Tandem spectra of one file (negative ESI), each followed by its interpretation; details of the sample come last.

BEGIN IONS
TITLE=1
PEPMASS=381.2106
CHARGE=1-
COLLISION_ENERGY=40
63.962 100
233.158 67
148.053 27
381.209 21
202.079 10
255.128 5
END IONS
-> C21H33O4S- fits the precursor and fragments; [M-H]- of C21H34O4S. Structure not assigned. Observed at 0.2 min.
Fragment ions: 148.053 = C9H8O2-• | 233.158 = C12H25O2S- | 381.209 = C21H33O4S- (precursor)

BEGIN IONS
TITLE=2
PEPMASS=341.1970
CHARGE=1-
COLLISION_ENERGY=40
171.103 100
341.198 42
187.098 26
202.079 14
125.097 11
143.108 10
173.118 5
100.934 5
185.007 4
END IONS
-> The ion is C18H29O6-. Estimated probability 0.94. Observed at 0.2 min.
Fragment ions: 125.097 = C8H13O- | 143.108 = C8H15O2- | 171.103 = C9H15O3- | 173.118 = C9H17O3- | 187.098 = C9H15O4- | 341.198 = C18H29O6- (precursor)

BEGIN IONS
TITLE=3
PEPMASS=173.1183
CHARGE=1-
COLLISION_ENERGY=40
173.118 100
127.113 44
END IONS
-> The ion is C9H17O3-. Estimated probability 1.00. Observed at 0.2 min.
Fragment ions: 127.113 = C8H15O- | 173.118 = C9H17O3- (precursor)

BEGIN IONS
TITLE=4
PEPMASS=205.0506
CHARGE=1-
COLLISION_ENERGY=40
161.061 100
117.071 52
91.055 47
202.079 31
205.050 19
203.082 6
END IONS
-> Ion C11H9O4-, likely [M-H]- of C11H10O4; structure open. Estimated probability 0.95. Observed at 0.2 min.
Fragment ions: 91.055 = C7H7- | 117.071 = C9H9- | 161.061 = C10H9O2- | 205.050 = C11H9O4- (precursor)

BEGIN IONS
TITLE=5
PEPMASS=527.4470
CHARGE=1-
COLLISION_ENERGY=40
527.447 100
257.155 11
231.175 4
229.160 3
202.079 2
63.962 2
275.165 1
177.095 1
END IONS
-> Ion C35H59O3-, likely [M-H]- of C35H60O3; structure open. Estimated probability 0.98. Observed at 0.2 min.
Structure candidates for C35H60O3 [M-H]-, most likely first: CCCCCCCCCCCCCCCCCCOC(=O)C=Cc1cc(C(C)(C)C)c(O)c(C(C)(C)C)c1 0.23 | CCCCCCCCCCCCCCCCCCOC(=O)C=Cc1cc(C(C)(C)C)cc(C(C)(C)C)c1O 0.08 | octadecyl 2-(3,5-ditert-butyl-2-hydroxyphenyl)prop-2-enoate, C=C(C(=O)OCCCCCCCCCCCCCCCCCC)c1cc(C(C)(C)C)cc(C(C)(C)C)c1O 0.03 | not listed 0.66
Fragment ions: 229.160 = C16H21O- | 231.175 = C16H23O- | 257.155 = C17H21O2- | 275.165 = C17H23O3- | 527.447 = C35H59O3- (precursor)

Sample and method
Mass spectrometer: Thermo Orbitrap Exploris 240
Preparation in this study: Frozen ground tissue extracted with biphasic MTBE/water/acetonitrile; aqueous phase analysed by HILIC ( BEH) on Orbitrap Exploris 240, negative mode; MS/MS on pooled samples.
Study design: Gastrolobium bilobum plants were studied to find the biosynthetic pathway leading to fluoroacetate. Plants were grown with or without sodium fluoride or fed 13C-labelled precursors, and different tissues were extracted and analysed by untargeted HILIC LC-MS.
Sample: run type: pooled QC; treatment factor: No Treatment; tissue factor: Pooled Sample; chromatography: HILIC; Acquity BEH (50 mm length × 2.1 mm i.d. 1.7 µm particle size)
Data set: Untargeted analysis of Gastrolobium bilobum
